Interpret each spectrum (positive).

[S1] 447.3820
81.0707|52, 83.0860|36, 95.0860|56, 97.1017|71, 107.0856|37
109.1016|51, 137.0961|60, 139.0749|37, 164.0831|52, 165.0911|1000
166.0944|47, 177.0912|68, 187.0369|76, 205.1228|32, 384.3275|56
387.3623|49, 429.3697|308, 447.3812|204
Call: Ion formula C29H51O3+; adduct and structure open. RT 497 s.
Structure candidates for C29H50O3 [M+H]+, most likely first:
- 0.36 Tocopherylquinone, CC1=C(C)C(=O)C(CCC(C)(O)CCCC(C)CCCC(C)CCCC(C)C)=C(C)C1=O
- 0.08 CC1=C(C)C2(O)OC(C)(CCCC(C)CCCC(C)CCCC(C)C)CCC2=C(C)C1=O
- 0.07 CC1=C(C)C2=C(CCC(C)(CCCC(C)CCCC(C)CCCC(C)C)O2)C(C)(O)C1=O
- 0.06 Cc1c(C)c2c(c(C)c1O)CCC(C)(CCCC(C)CC(O)CC(C)CCCC(C)C)O2
- 0.04 CCCCCCCCCCCCCCCCC1(C)CCC2=C(C)C(=O)C(C)=C(C)C2(O)O1
- 0.39 other
Peak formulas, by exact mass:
- 447.3812: C29H51O3+ precursor
- 387.3623: C27H47O+ loss of C2H4O2
- 177.0912: C11H13O2+
- 165.0911: C10H13O2+
- 137.0961: C9H13O+
- 109.1016: C8H13+
- 97.1017: C7H13+
- 95.0860: C7H11+
- 81.0707: C6H9+

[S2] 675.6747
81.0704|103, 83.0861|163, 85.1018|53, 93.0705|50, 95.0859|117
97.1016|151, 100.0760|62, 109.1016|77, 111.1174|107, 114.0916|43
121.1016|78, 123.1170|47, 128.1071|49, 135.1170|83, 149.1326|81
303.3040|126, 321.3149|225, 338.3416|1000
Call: Ion formula C44H87N2O2+; adduct and structure open. Likely class: Fatty Acyls. RT 497 s.
Peak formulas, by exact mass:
- 338.3416: C22H44NO+
- 321.3149: C22H41O+
- 303.3040: C22H39+
- 149.1326: C11H17+
- 128.1071: C7H14NO+
- 123.1170: C9H15+
- 114.0916: C6H12NO+
- 111.1174: C8H15+
- 109.1016: C8H13+
- 100.0760: C5H10NO+
- 97.1016: C7H13+
- 95.0859: C7H11+
- 93.0705: C7H9+
- 85.1018: C6H13+
- 83.0861: C6H11+
- 81.0704: C6H9+

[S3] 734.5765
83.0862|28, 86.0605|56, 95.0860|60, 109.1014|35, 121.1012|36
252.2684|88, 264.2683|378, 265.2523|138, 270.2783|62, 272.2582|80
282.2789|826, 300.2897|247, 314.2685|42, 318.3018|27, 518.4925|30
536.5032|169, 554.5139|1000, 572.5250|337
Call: C40H80NO10+; most likely C40H79NO10 as [M+H]+. No structure assigned. Likely class: Sphingolipids. RT 498 s.
Peak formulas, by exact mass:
- 572.5250: C34H70NO5+ loss of C6H10O5
- 554.5139: C34H68NO4+ loss of C6H12O6
- 536.5032: C34H66NO3+ loss of C6H14O7
- 314.2685: C18H36NO3+
- 300.2897: C18H38NO2+
- 282.2789: C18H36NO+
- 272.2582: C16H34NO2+
- 265.2523: C18H33O+
- 264.2683: C18H34N+
- 252.2684: C17H34N+
- 95.0860: C7H11+
- 86.0605: C4H8NO+

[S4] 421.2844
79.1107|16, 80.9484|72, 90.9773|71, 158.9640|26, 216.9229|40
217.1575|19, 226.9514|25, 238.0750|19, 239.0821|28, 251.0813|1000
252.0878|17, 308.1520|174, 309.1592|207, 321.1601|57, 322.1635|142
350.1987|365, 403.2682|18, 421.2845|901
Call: C27H37N2O2+; most likely C27H36N2O2 as [M+H]+. No structure assigned. Likely class: Anthracenes. RT 522 s.
Structure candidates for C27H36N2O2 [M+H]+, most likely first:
- 0.14 CCCCCCCCNc1ccc(NCCCCC)c2c1C(=O)c1ccccc1C2=O (in silico)
- 0.06 1-(2-ethylhexylamino)-4-(pentylamino)anthracene-9,10-dione, CCCCCNc1ccc(NCC(CC)CCCC)c2c1C(=O)c1ccccc1C2=O
- 0.04 CCCCC(CC)CNc1ccc(NCCC(C)C)c2c1C(=O)c1ccccc1C2=O
- 0.76 other
Peak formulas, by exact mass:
- 421.2845: C27H37N2O2+ precursor
- 350.1987: C22H26N2O2+•
- 321.1601: C20H21N2O2+ loss of C7H16
- 309.1592: C19H21N2O2+ loss of C8H16
- 308.1520: C19H20N2O2+•
- 251.0813: C15H11N2O2+ loss of C12H26

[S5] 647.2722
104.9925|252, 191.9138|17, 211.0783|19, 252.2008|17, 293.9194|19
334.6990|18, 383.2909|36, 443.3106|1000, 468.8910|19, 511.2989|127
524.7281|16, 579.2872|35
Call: Unassigned. RT 532 s.

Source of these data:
Organism or sample type: Mus musculus
Mass spectrometer: Q Exactive
Study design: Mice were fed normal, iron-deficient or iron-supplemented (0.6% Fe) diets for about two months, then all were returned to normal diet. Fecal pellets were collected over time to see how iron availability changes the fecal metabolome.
This injection: time: day 33; extract: methanol-water (4:1); method: C18 reverse phase, ESI positive, Q Exactive, microflow; health: healthy; material: feces; treatment: iron-deficient diet
Data set: 09182020 Mouse diet study microflow
